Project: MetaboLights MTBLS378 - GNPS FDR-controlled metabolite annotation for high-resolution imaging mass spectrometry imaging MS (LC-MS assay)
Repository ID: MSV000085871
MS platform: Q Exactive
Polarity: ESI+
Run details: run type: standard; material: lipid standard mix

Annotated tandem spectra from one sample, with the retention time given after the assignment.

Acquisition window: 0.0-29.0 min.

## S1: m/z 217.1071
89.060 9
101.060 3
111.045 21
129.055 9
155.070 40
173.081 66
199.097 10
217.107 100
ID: The ion is C10H17O5+. Confidence 0.99. Retention time: 16.7 min.
Peak assignments: 217.107 = C10H17O5+ (precursor) | 199.097 = C10H15O4+ (loss of H2O) | 173.081 = C8H13O4+ (loss of C2H4O) | 155.070 = C8H11O3+ (loss of C2H6O2) | 129.055 = C6H9O3+ (loss of C4H8O2) | 111.045 = C6H7O2+ | 101.060 = C5H9O2+ | 89.060 = C4H9O2+

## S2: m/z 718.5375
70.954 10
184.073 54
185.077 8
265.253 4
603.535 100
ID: Lipid: PC 31:1 (C39H76NO8P, [M+H]+). Retention time: 17.0 min.
Peak assignments: 265.253 = C18H33O+

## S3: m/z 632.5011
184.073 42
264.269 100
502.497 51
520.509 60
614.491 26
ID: Likely formula C35H70NO6P ([M+H]+, ion C35H71NO6P+). Confidence 0.97. Retention time: 16.6 min.
Peak assignments: 614.491 = C35H69NO5P+ (loss of H2O) | 520.509 = C34H66NO2+ | 502.497 = C34H64NO+ | 264.269 = C18H34N+
Structure candidates for C35H70NO6P [M+H]+, most likely first: CCCCCCCCCCCCCC=CC(O)C(COP(=O)(O)OC)NC(=O)CCCCCCCCCCCCCCC: 0.44 | CCCCCCCCCCCCCC=CC(OC)C(COP(=O)(O)O)NC(=O)CCCCCCCCCCCCCCC: 0.06 | none of these: 0.50

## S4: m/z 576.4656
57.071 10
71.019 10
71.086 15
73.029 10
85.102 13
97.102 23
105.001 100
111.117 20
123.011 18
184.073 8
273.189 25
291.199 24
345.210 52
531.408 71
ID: Likely formula C32H62O5S ([M+NH4]+, ion C32H66NO5S+). Confidence 0.93. Retention time: 16.6 min.
Peak assignments: 531.408 = C30H59O5S+ (loss of C2H7N) | 291.199 = C15H31O3S+ | 273.189 = C15H29O2S+ | 123.011 = C3H7O3S+ | 111.117 = C8H15+ | 105.001 = C3H5O2S+ | 97.102 = C7H13+ | 85.102 = C6H13+ | 73.029 = C3H5O2+ | 71.086 = C5H11+ | 57.071 = C4H9+

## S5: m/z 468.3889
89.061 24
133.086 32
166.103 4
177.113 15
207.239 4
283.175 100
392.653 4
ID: Likely formula C24H50O7 ([M+NH4]+, ion C24H54NO7+). Confidence 0.91. Retention time: 17.7 min.
Peak assignments: 283.175 = C12H27O7+
Structure candidates for C24H50O7 [M+NH4]+, most likely first: Hexaethylene glycol monododecyl ether, CCCCCCCCCCCCOCCOCCOCCOCCOCCOCCO: 0.30 | CCCCCCCCCCC(C)OCCOCCOCCOCCOCCOCCO (in silico): 0.07 | CC(C)CC(C)CC(CC(C)C)OCCOCCOCCOCCOCCOCCO: 0.07 | none of these: 0.56

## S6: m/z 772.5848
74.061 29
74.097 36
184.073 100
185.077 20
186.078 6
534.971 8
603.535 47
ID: The ion is C43H83NO8P+. Confidence 0.99. Retention time: 17.8 min.
Peak assignments: 603.535 = C39H71O4+ | 74.097 = C4H12N+ | 74.061 = C3H8NO+

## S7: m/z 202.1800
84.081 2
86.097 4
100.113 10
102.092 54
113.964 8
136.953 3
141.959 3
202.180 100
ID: The ion is C11H24NO2+. Confidence 0.99. Retention time: 17.5 min.
Peak assignments: 202.180 = C11H24NO2+ (precursor) | 102.092 = C5H12NO+ | 100.113 = C6H14N+ | 86.097 = C5H12N+ | 84.081 = C5H10N+
Structure candidates, most likely first: Cyclohexyl isovalerate, CC(C)CC(=O)OC1CCCCC1 as [M+NH4]+: 0.18 | 4-Hydroxy-1-(2-hydroxyethyl)-2,2,6,6-tetramethylpiperidine, CC1(C)CC(O)CC(C)(C)N1CCO as [M+H]+: 0.04 | 2-Hexenyl 2-methylbutyrate, CCCC=CCOC(=O)C(C)CC as [M+NH4]+: 0.03 | none of these: 0.75

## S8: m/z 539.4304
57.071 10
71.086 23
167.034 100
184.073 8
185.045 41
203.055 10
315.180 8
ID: The ion is C32H59O6+. This ion alone may not settle the call. Confidence 0.94. Retention time: 16.8 min.
Peak assignments: 203.055 = C8H11O6+ | 185.045 = C8H9O5+ | 167.034 = C8H7O4+ | 71.086 = C5H11+ | 57.071 = C4H9+

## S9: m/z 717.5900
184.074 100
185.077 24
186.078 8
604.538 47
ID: Lipid: SM 35:1;O2 (C40H81N2O6P, [M+H]+). Sum composition; the individual chains are not resolved. Retention time: 17.6 min.

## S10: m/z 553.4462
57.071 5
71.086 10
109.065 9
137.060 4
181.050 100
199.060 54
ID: The ion is C33H61O6+. Confidence 0.96. Retention time: 17.0 min.
Peak assignments: 199.060 = C9H11O5+ | 181.050 = C9H9O4+ | 137.060 = C8H9O2+ | 109.065 = C7H9O+ | 71.086 = C5H11+ | 57.071 = C4H9+

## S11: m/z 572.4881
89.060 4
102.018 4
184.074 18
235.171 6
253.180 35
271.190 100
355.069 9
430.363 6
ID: Best formula C33H62O6 as [M+NH4]+; not identified further. Retention time: 16.7 min.
Peak assignments: 271.190 = C15H27O4+ | 253.180 = C15H25O3+ | 235.171 = C15H23O2+

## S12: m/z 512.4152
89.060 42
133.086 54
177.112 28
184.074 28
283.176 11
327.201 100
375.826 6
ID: Likely formula C26H54O8 ([M+NH4]+, ion C26H58NO8+). Confidence 0.93. Retention time: 16.8 min.
Peak assignments: 327.201 = C14H31O8+ | 283.176 = C12H27O7+ | 177.112 = C8H17O4+ | 133.086 = C6H13O3+ | 89.060 = C4H9O2+
Structure candidates for C26H54O8 [M+NH4]+, most likely first: Dodecylheptaglycol, CCCCCCCCCCCCOCCOCCOCCOCCOCCOCCOCCO: 0.30 | CCCCCCCCCCC(C)OCCOCCOCCOCCOCCOCCOCCO (in silico): 0.05 | none of these: 0.65

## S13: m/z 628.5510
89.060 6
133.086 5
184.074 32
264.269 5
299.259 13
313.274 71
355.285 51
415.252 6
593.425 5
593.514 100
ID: Ion C37H74NO6+; neutral C37H70O6, RDBE 3; structure open. Retention time: 17.6 min.
Peak assignments: 593.514 = C37H69O5+ (loss of H2O + NH3) | 355.285 = C21H39O4+ | 313.274 = C19H37O3+ | 299.259 = C18H35O3+ | 264.269 = C18H34N+

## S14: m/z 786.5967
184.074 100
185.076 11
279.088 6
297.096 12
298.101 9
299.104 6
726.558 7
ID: The ion is C44H85NO8P+. Confidence 0.99. Retention time: 17.5 min.
Peak assignments: 299.104 = C14H20O5P+

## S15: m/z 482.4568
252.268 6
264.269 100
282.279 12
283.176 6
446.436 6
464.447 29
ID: Level 3: Cer 18:1;O2/12:0 | C30H59NO3 | [M+H]+. Double-bond positions are not determined. Retention time: 16.5 min.
Peak assignments: 464.447 = C30H58NO2+ (loss of H2O) | 446.436 = C30H56NO+ (loss of 2 H2O) | 282.279 = C18H36NO+ | 264.269 = C18H34N+ | 252.268 = C17H34N+

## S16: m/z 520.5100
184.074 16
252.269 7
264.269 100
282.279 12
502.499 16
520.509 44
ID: Cer 18:1;O2/16:0, C34H67NO3, [M+H-H2O]+; ceramide by its class-specific fragments. Double-bond positions are not determined. Retention time: 16.5 min.
Peak assignments: 520.509 = C34H66NO2+ (precursor) | 502.499 = C34H64NO+ (loss of H2O) | 282.279 = C18H36NO+ | 264.269 = C18H34N+ | 252.269 = C17H34N+

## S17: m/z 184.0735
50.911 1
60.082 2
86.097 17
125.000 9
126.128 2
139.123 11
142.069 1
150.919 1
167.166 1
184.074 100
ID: The ion is C5H15NO4P+. Confidence 1.00. Retention time: 16.7 min.
Peak assignments: 125.000 = C2H6O4P+ (loss of C3H9N) | 86.097 = C5H12N+ (loss of H3PO4) | 60.082 = C3H10N+
Structure candidates for C5H14NO4P [M]+, most likely first: Phosphocholine, C[N+](C)(C)CCOP(=O)([O-])O: 0.44 | none of these: 0.56

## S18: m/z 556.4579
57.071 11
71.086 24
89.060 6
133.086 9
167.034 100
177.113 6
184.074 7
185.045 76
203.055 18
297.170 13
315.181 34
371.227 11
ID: Likely formula C32H58O6 ([M+NH4]+, ion C32H62NO6+). Confidence 0.94. Retention time: 16.8 min.
Peak assignments: 315.181 = C16H27O6+ | 297.170 = C16H25O5+ | 203.055 = C8H11O6+ | 185.045 = C8H9O5+ | 167.034 = C8H7O4+ | 71.086 = C5H11+ | 57.071 = C4H9+

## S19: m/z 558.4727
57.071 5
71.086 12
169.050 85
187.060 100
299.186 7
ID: Likely formula C32H60O6 ([M+NH4]+, ion C32H64NO6+). Confidence 0.97. Retention time: 16.9 min.
Peak assignments: 299.186 = C16H27O5+ | 187.060 = C8H11O5+ | 169.050 = C8H9O4+ | 71.086 = C5H11+ | 57.071 = C4H9+
Structure candidates for C32H60O6 [M+NH4]+, most likely first: tris(2-ethylhexyl) pentane-1,3,5-tricarboxylate, CCCCC(CC)COC(=O)CCC(CCC(=O)OCC(CC)CCCC)C(=O)OCC(CC)CCCC: 0.09 | trioctyl pentane-1,1,1-tricarboxylate, CCCCCCCCOC(=O)C(CCCC)(C(=O)OCCCCCCCC)C(=O)OCCCCCCCC: 0.03 | none of these: 0.88

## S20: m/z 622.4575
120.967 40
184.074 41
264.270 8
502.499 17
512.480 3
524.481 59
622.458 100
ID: The ion is C34H66NNaO5P+. This ion alone may not settle the call. Confidence 0.95. Retention time: 16.7 min.
Peak assignments: 622.458 = C34H66NNaO5P+ (precursor) | 524.481 = C34H63NNaO+ (loss of H3PO4) | 512.480 = C33H63NNaO+ | 264.270 = C18H34N+

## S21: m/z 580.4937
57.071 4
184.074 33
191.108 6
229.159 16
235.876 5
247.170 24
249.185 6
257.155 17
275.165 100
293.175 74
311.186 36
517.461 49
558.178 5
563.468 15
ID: Formula C35H62O5 ([M+NH4]+), rings plus double bonds: 5. No structure assigned. Retention time: 17.7 min.
Peak assignments: 563.468 = C35H63O5+ (loss of NH3) | 517.461 = C34H61O3+ (loss of CH5NO2) | 311.186 = C17H27O5+ | 293.175 = C17H25O4+ | 275.165 = C17H23O3+ | 257.155 = C17H21O2+ | 249.185 = C16H25O2+ | 247.170 = C16H23O2+ | 229.159 = C16H21O+

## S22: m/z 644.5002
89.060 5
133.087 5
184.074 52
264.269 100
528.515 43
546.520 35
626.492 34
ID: Likely formula C36H70NO6P ([M+H]+, ion C36H71NO6P+). Class: Sphingolipids. Confidence 0.95. Retention time: 16.8 min.
Peak assignments: 626.492 = C36H69NO5P+ (loss of H2O) | 264.269 = C18H34N+

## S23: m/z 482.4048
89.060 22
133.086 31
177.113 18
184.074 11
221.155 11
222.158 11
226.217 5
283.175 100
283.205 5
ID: Likely formula C25H52O7 ([M+NH4]+, ion C25H56NO7+). Confidence 0.94. Retention time: 17.5 min.
Peak assignments: 283.175 = C12H27O7+ | 226.217 = C14H28NO+ | 221.155 = C14H21O2+
Structure candidates for C25H52O7 [M+NH4]+, most likely first: CCCCCCCCCCCCCOCCOCCOCCOCCOCCOCCO: 0.50 | none of these: 0.50

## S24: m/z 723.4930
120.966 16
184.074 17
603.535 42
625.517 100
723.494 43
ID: Likely formula C39H73O8P ([M+Na]+, ion C39H73NaO8P+). Class: Glycerophospholipids. Confidence 0.97. Retention time: 17.7 min.
Peak assignments: 723.494 = C39H73NaO8P+ (precursor) | 625.517 = C39H70NaO4+ (loss of H3PO4) | 603.535 = C37H72NaO4+

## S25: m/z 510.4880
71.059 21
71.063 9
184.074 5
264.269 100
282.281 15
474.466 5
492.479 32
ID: Fragments are those of a ceramide. Mass fits Cer 18:1;O2/14:0, C32H63NO3, as [M+H]+. Double-bond positions are not determined. Retention time: 17.5 min.
Peak assignments: 492.479 = C32H62NO2+ (loss of H2O) | 282.281 = C18H36NO+ | 264.269 = C18H34N+

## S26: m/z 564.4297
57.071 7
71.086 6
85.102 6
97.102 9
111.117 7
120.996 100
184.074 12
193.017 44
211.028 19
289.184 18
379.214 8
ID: Likely formula C30H58O6S ([M+NH4]+, ion C30H62NO6S+). Class: Carboxylic acids and derivatives. Confidence 0.97. Retention time: 16.7 min.
Peak assignments: 289.184 = C15H29O3S+ | 211.028 = C6H11O6S+ | 193.017 = C6H9O5S+ | 120.996 = C3H5O3S+ | 111.117 = C8H15+ | 97.102 = C7H13+ | 85.102 = C6H13+ | 71.086 = C5H11+ | 57.071 = C4H9+
Structure candidates for C30H58O6S [M+NH4]+, most likely first: Propanoic acid, 3,3'-sulfonylbis-, didodecyl ester, CCCCCCCCCCCCOC(=O)CCS(=O)(=O)CCC(=O)OCCCCCCCCCCCC: 0.50 | CC(C)CCCCCCCCCOC(=O)CCS(=O)(=O)CCC(=O)OCCCCCCCCCC(C)C (in silico): 0.04 | none of these: 0.46

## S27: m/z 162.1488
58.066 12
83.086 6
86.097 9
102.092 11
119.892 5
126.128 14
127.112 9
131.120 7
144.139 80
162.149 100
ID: The ion is C8H20NO2+. Confidence 0.99. Retention time: 16.4 min.
Peak assignments: 162.149 = C8H20NO2+ (precursor) | 144.139 = C8H18NO+ (loss of H2O) | 127.112 = C8H15O+ (loss of H2O + NH3) | 126.128 = C8H16N+ (loss of 2 H2O) | 102.092 = C5H12NO+ (loss of C3H8O) | 86.097 = C5H12N+ (loss of C3H8O2) | 83.086 = C6H11+ (loss of C2H9NO2) | 58.066 = C3H8N+
